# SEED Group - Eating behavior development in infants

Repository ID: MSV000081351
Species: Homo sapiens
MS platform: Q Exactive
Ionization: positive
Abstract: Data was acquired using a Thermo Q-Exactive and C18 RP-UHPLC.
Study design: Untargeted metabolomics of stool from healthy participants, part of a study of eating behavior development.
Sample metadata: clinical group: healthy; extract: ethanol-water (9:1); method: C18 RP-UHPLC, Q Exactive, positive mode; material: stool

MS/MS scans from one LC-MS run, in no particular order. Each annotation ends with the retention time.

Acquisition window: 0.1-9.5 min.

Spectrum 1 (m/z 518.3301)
57.0703  27 [C4H9+]
69.0702  24 [C5H9+]
71.0858  29 [C5H11+]
81.0700  37 [C6H9+]
87.0441  26 [C4H7O2+]
89.0597  100 [C4H9O2+]
93.0698  27 [C7H9+]
95.0855  34 [C7H11+]
105.0698  23 [C8H9+]
107.0855  25 [C8H11+]
109.1012  25 [C8H13+]
119.0855  23 [C9H11+]
121.1011  34 [C9H13+]
133.0859  49
133.1013  37
135.1167  32 [C10H15+]
145.1011  30 [C11H13+]
147.1167  31 [C11H15+]
149.1325  25 [C11H17+]
159.1168  26 [C12H15+]
161.1324  31 [C12H17+]
173.1325  25 [C13H17+]
187.1480  30 [C14H19+]
203.1794  53 [C15H23+]
243.2105  73 [C18H27+]
261.2209  70 [C18H29O+]
321.2419  35 [C20H33O3+]
381.2632  21 [C22H37O5+]
ID: Ion C26H48NO9+, likely [M+NH4]+ of C26H44O9; structure open. It comes off at 6.3 min.

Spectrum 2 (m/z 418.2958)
60.0812  11 [C3H10N+]
67.0546  12 [C5H7+]
69.0702  7 [C5H9+]
79.0544  6 [C6H7+]
81.0700  13 [C6H9+]
85.0285  100 [C4H5O2+]
91.0542  6 [C7H7+]
93.0699  8 [C7H9+]
95.0855  13 [C7H11+]
105.0699  7 [C8H9+]
107.0855  7 [C8H11+]
109.1012  10 [C8H13+]
117.0698  7 [C9H9+]
119.0855  7 [C9H11+]
121.1012  7 [C9H13+]
131.0855  10 [C10H11+]
133.1011  5
144.1021  5 [C7H14NO2+]
145.1011  5 [C11H13+]
149.1325  8 [C11H17+]
157.0497  5 [C7H9O4+]
161.1326  6 [C12H17+]
179.1429  8 [C12H19O+]
203.1795  5 [C15H23+]
221.1899  6 [C15H25O+]
229.1950  6 [C17H25+]
281.2104  9 [C17H29O3+]
418.2953  43 [precursor]
ID: Lipid: CAR 18:5 (C25H39NO4, [M+H]+). Double-bond position and branching are not determined. It comes off at 5.9 min.

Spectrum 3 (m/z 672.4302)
67.0546  4 [C5H7+]
69.0701  6 [C5H9+]
81.0700  16 [C6H9+]
83.0855  4 [C6H11+]
87.0441  6 [C4H7O2+]
89.0597  14 [C4H9O2+]
95.0855  12 [C7H11+]
97.1012  3
109.1011  9 [C8H13+]
119.0854  3
123.1166  6 [C9H15+]
133.0857  7
135.1171  3
137.1324  3
149.0961  8 [C10H13O+]
153.0909  3
163.1117  9 [C11H15O+]
165.0909  100 [C10H13O2+]
166.0945  4
177.0910  8 [C11H13O2+]
189.1274  3
191.1064  5 [C12H15O2+]
197.1532  3
205.1222  14 [C13H17O2+]
425.3417  6
443.3518  33 [C29H47O3+]
444.3559  4
447.3472  3
ID: Ion C35H62NO11+, likely [M+NH4]+ of C35H58O11; structure open. It comes off at 5.8 min.

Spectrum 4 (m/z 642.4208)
57.0703  4
69.0701  6 [C5H9+]
71.0858  4
81.0700  6 [C6H9+]
83.0856  7 [C6H11+]
89.0597  5
95.0854  6 [C7H11+]
97.1011  5 [C7H13+]
109.1012  4 [C8H13+]
111.1168  4
123.1167  4
141.0180  4
151.0753  100 [C9H11O2+]
152.0788  4
165.0910  5 [C10H13O2+]
175.0753  7 [C11H11O2+]
177.0909  17 [C11H13O2+]
189.0908  3
191.1065  26 [C12H15O2+]
203.1064  8 [C13H15O2+]
205.1223  18 [C13H17O2+]
217.1223  8 [C14H17O2+]
221.1172  9 [C13H17O3+]
231.1377  6 [C15H19O2+]
257.1166  3
413.3410  11 [C28H45O2+]
431.3518  71 [C28H47O3+]
432.3552  9
ID: Ion C34H60NO10+, likely [M+NH4]+ of C34H56O10; structure open. It comes off at 5.9 min.

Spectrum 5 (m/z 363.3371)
90.9767  4
149.1075  67 [C9H13N2+]
150.1132  3
345.3269  100 [C23H41N2+]
346.3306  11
363.3374  87 [precursor]
ID: Ion C23H43N2O+, likely [M+H]+ of C23H42N2O; structure open. It comes off at 7.1 min.

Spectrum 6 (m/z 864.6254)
57.0704  24 [C4H9+]
69.0702  2
71.0858  22 [C5H11+]
73.0651  10 [C4H9O+]
85.1013  17 [C6H13+]
87.0442  15 [C4H7O2+]
89.0598  100 [C4H9O2+]
97.1012  4
99.1168  3
107.0702  2
111.1170  2
117.0910  10 [C6H13O2+]
131.0704  4
133.0860  45
177.1122  13 [C8H17O4+]
257.2473  4
307.2416  3
447.3472  4 [C28H47O4+]
ID: Ion C42H90NO16+, likely [M+NH4]+ of C42H86O16; structure open. Likely class: Organooxygen compounds. It comes off at 6.9 min.
Chance of each structure for C42H86O16 [M+NH4]+: CCCCCCCCCCCCOCCOCCOCCOCCOCCOCCOCCOCCOCCOCCOCCOCCOCCOCCOCCO, p=0.30; none of these, p=0.70

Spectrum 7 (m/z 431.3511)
69.0702  8 [C5H9+]
81.0700  10 [C6H9+]
83.0856  7 [C6H11+]
89.0597  10
95.0855  13 [C7H11+]
107.0855  5 [C8H11+]
109.1012  8 [C8H13+]
119.0855  8 [C9H11+]
121.1012  5 [C9H13+]
123.1169  5 [C9H15+]
133.0861  6
133.1011  7
149.1327  5 [C11H17+]
151.0754  100 [C9H11O2+]
152.0789  5
165.0911  8 [C10H13O2+]
175.1482  18 [C13H19+]
177.0909  11 [C11H13O2+]
191.1066  12 [C12H15O2+]
203.1065  7 [C13H15O2+]
205.1221  7 [C13H17O2+]
217.1226  6 [C14H17O2+]
217.1945  5 [C16H25+]
221.1176  7 [C13H17O3+]
231.1377  5 [C15H19O2+]
403.2001  23
426.2157  12
431.3513  15 [precursor]
ID: Ion formula probably C28H47O3+. It comes off at 5.9 min.

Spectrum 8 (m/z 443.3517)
57.0703  4 [C4H9+]
67.0546  4 [C5H7+]
69.0702  7 [C5H9+]
81.0700  18 [C6H9+]
83.0856  4 [C6H11+]
84.0809  5
85.0284  5 [C4H5O2+]
89.0596  3
93.0698  3
95.0854  15 [C7H11+]
97.1013  4 [C7H13+]
107.0857  4
109.1011  12 [C8H13+]
119.0855  3
121.1010  3
123.1167  8 [C9H15+]
142.9385  4
149.0961  9 [C10H13O+]
149.1325  3
151.0752  6 [C9H11O2+]
163.1117  11 [C11H15O+]
165.0910  100 [C10H13O2+]
166.0946  4
177.0910  8 [C11H13O2+]
189.1269  3
191.1065  8 [C12H15O2+]
205.1222  13 [C13H17O2+]
443.3542  7 [precursor]
ID: The ion is C29H47O3+. Likely class: Prenol lipids. It comes off at 5.8 min.

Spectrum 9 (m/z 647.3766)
57.0703  3
67.0545  3
71.0493  2
71.0858  3
73.0287  2
81.0700  3
87.0441  5 [C4H7O2+]
89.0597  18
95.0854  3
133.0859  9
145.1015  2
177.1119  2
199.0214  5 [C6H8NaO6+]
205.1224  2
227.1999  3
321.2758  7 [C19H38NaO2+]
453.3334  3
471.3444  100 [C28H48NaO4+]
472.3476  11
629.3701  3
647.3708  16 [precursor]
ID: Ion C34H56NaO10+, likely [M+Na]+ of C34H56O10; structure open. It comes off at 5.9 min.

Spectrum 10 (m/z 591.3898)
57.0704  7 [C4H9+]
69.0702  5 [C5H9+]
71.0859  10 [C5H11+]
81.0701  3
83.0857  4 [C6H11+]
85.1013  5 [C6H13+]
87.0442  5 [C4H7O2+]
89.0598  24
95.0856  4 [C7H11+]
97.1012  4
111.1169  4
121.0649  4 [C8H9O+]
133.0860  13
141.0182  3
151.0755  100 [C9H11O2+]
152.0788  3
165.0912  6 [C10H13O2+]
175.0755  25 [C11H11O2+]
177.0911  7 [C11H13O2+]
177.1122  4
191.1067  29 [C12H15O2+]
205.1224  10 [C13H17O2+]
216.0783  3
217.0862  15 [C13H13O3+]
247.0965  8 [C14H15O4+]
291.0860  8 [C15H15O6+]
293.1018  4 [C15H17O6+]
480.3603  6
ID: The ion is C34H55O8+. Likely class: Prenol lipids. It comes off at 6.9 min.

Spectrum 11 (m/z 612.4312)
57.0704  7 [C4H9+]
59.0496  6 [C3H7O+]
71.0859  8 [C5H11+]
73.0287  4
81.0700  2
85.1013  2
87.0442  9 [C4H7O2+]
89.0598  17 [C4H9O2+]
131.0704  2
133.0860  9
143.1068  100 [C8H15O2+]
144.1103  3
171.1381  100 [C10H19O2+]
172.1415  4
177.1123  3
227.2006  2
327.1702  10
ID: Ion C30H62NO11+, likely [M+NH4]+ of C30H58O11; structure open. Likely class: Fatty Acyls. It comes off at 7.0 min.
Chance of each structure for C30H58O11 [M+NH4]+: CCCCCC(=O)OCCOCCOCCOCCOCCOCCOCCOCCOC(=O)C(CC)CCCC, p=0.23; CCCCCCCC(=O)OCCOCCOCCOCCOCCOCCOCCOCCOC(=O)CCCCC, p=0.20; none of these, p=0.57

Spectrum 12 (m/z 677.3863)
81.0700  5 [C6H9+]
87.0441  4
89.0597  8 [C4H9O2+]
93.0699  2
95.0855  3
109.1011  2
133.0856  3
145.1010  2
165.0910  17 [C10H13O2+]
217.0319  2
299.2001  2
351.1940  5
371.1628  9
483.3441  14 [C29H48NaO4+]
484.3495  2
501.3547  100 [C29H50NaO5+]
502.3580  13
ID: Ion C35H58NaO11+, likely [M+Na]+ of C35H58O11; structure open. This ion alone may not settle the call. It comes off at 5.8 min.

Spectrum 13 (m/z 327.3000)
57.0703  2
72.0446  4 [C3H6NO+]
86.0965  40 [C5H12N+]
89.0597  3
95.0854  2
128.1070  43 [C7H14NO+]
145.1335  100 [C7H17N2O+]
146.1373  3
268.2631  6 [C17H34NO+]
285.2895  5 [C17H37N2O+]
327.3003  30 [precursor]
ID: Ion C19H39N2O2+, likely [M+H]+ of C19H38N2O2; structure open. Likely class: Carboximidic acids and derivatives. It comes off at 6.0 min.
Chance of each structure for C19H38N2O2 [M+H]+: CCCCCCCCCCCC(=O)NCCCCCNC(C)=O (in silico), p=0.21; none of these, p=0.79

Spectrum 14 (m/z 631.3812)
57.0703  10 [C4H9+]
71.0858  14 [C5H11+]
73.0287  7 [C3H5O2+]
73.0651  4 [C4H9O+]
80.0546  3
81.0701  4
85.1013  9 [C6H13+]
87.0441  10 [C4H7O2+]
89.0598  45
90.0631  2
95.0857  2
102.0677  3
117.0912  3
121.0649  5 [C8H9O+]
131.0701  2
133.0860  21
144.0771  3
163.0005  2
166.0902  3
177.1124  8
181.0108  4 [C6H6NaO5+]
188.1030  3
199.0214  15 [C6H8NaO6+]
210.1163  2
455.3499  100 [C28H48NaO3+]
456.3529  13
592.3793  7
631.3768  26 [precursor]
ID: Ion C34H56NaO9+, likely [M+Na]+ of C34H56O9; structure open. It comes off at 6.9 min.

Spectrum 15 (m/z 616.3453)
57.0704  8 [C4H9+]
67.0546  3
71.0858  11 [C5H11+]
73.0286  5 [C3H5O2+]
81.0699  5 [C6H9+]
83.0856  4
85.1013  7 [C6H13+]
87.0441  13 [C4H7O2+]
89.0597  26 [C4H9O2+]
95.0855  6 [C7H11+]
106.0651  6 [C7H8N+]
109.1012  3
110.0600  4
122.0600  22 [C7H8NO+]
133.0859  15
134.0599  5 [C8H8NO+]
140.0705  18 [C7H10NO2+]
152.0706  14 [C8H10NO2+]
170.0812  10 [C8H12NO3+]
177.1120  5 [C8H17O4+]
188.0916  55 [C8H14NO4+]
199.1690  6 [C12H23O2+]
206.1023  8 [C8H16NO5+]
220.0370  13 [C7H11NO5P+]
313.2729  100 [C19H37O3+]
314.2760  7
514.2929  12 [C26H45NO7P+]
532.3031  15 [C26H47NO8P+]
ID: Ion C27H55NO12P+, likely [M+H]+ of C27H54NO12P; structure open. Likely class: Glycerophospholipids. It comes off at 6.0 min.
Chance of each structure for C27H54NO12P [M+H]+: CCCCCCCCCCCCCCCC(=O)OCC(O)COP(=O)(O)OCCNCC1(O)OCC(O)C(O)C1O, p=0.24; CCCCCCCCCCCCCCCC(=O)OC(CO)COP(=O)(O)OCCNCC1(O)OCC(O)C(O)C1O, p=0.09; none of these, p=0.67

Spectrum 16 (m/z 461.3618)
55.0546  3
57.0703  3
67.0545  4 [C5H7+]
69.0701  6 [C5H9+]
81.0700  18 [C6H9+]
83.0856  4 [C6H11+]
95.0854  14 [C7H11+]
97.1011  4
107.0854  3
109.1011  11 [C8H13+]
119.0854  3
121.1010  3
123.1166  7 [C9H15+]
137.0958  2
137.1323  3
149.0961  9 [C10H13O+]
163.1117  10 [C11H15O+]
165.0909  100 [C10H13O2+]
166.0944  4
175.1116  3
177.0908  8 [C11H13O2+]
189.1272  2
191.1064  7 [C12H15O2+]
205.1222  13 [C13H17O2+]
268.2262  2
314.2318  3
419.2172  4
443.3520  7 [C29H47O3+]
ID: The ion is C29H49O4+. Likely class: Prenol lipids. It comes off at 5.8 min.

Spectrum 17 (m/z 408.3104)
67.0546  7 [C5H7+]
69.0702  7 [C5H9+]
71.0494  6 [C4H7O+]
81.0700  13 [C6H9+]
84.0809  78
85.0842  7
86.0965  8
93.0698  9 [C7H9+]
95.0854  13 [C7H11+]
107.0855  14 [C8H11+]
109.1010  9 [C8H13+]
121.1011  8 [C9H13+]
129.1020  13
130.0862  16
133.1011  9
147.1148  9
149.1327  12 [C11H17+]
150.1358  8
159.1165  7 [C12H15+]
171.1378  12 [C10H19O2+]
207.1745  11 [C14H23O+]
289.1769  19
319.2408  7 [C24H31+]
337.2523  38 [C24H33O+]
349.1985  42
355.2631  100 [C24H35O2+]
356.2662  10
373.2739  26 [C24H37O3+]
ID: The ion is C24H42NO4+. Likely class: Steroids and steroid derivatives. It comes off at 5.8 min.

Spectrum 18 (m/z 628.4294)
57.0703  2
71.0858  3
87.0441  4
89.0597  12 [C4H9O2+]
103.0389  12 [C4H7O3+]
133.0859  7
227.2006  100 [C14H27O2+]
228.2038  6
285.2053  3
ID: Ion C30H62NO12+, likely [M+NH4]+ of C30H58O12; structure open. Likely class: Carboxylic acids and derivatives. It comes off at 6.7 min.
Chance of each structure for C30H58O12 [M+NH4]+: CCCCCCCCCCCC(=O)OCCOCCOCCOCCOCCOCCOCCOCCOCC(=O)O, p=0.45; CCCCCCCCCCCC(=O)OCCOC(=O)COCCOCCOCCOCCOCCOCCOCCO (in silico), p=0.06; none of these, p=0.49

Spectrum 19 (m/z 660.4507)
71.0858  2
87.0441  2
89.0597  18 [C4H9O2+]
133.0859  10
177.1122  2
199.1692  100 [C12H23O2+]
200.1726  16
201.1754  5
ID: Ion C31H66NO13+, likely [M+NH4]+ of C31H62O13; structure open. It comes off at 5.9 min.

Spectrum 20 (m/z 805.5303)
67.0546  20 [C5H7+]
71.0858  21 [C5H11+]
79.0545  17 [C6H7+]
81.0700  32 [C6H9+]
87.0441  39 [C4H7O2+]
89.0598  80 [C4H9O2+]
91.0543  19 [C7H7+]
93.0699  27 [C7H9+]
95.0855  39 [C7H11+]
105.0698  24 [C8H9+]
107.0856  20 [C8H11+]
117.0699  19 [C9H9+]
119.0857  20 [C9H11+]
121.1012  22 [C9H13+]
129.0701  16 [C10H9+]
131.0855  30 [C10H11+]
133.0860  40
133.1011  22
145.1014  21 [C11H13+]
147.1171  17 [C11H15+]
157.1018  17 [C12H13+]
159.1169  19 [C12H15+]
171.1168  20 [C13H15+]
185.1325  16 [C14H17+]
199.1485  17 [C15H19+]
309.2566  51 [C23H33+]
369.2789  29 [C25H37O2+]
805.5294  100 [precursor]
ID: Formula C42H76O14 ([M+H]+), rings plus double bonds: 5. No structure assigned. It comes off at 7.1 min.
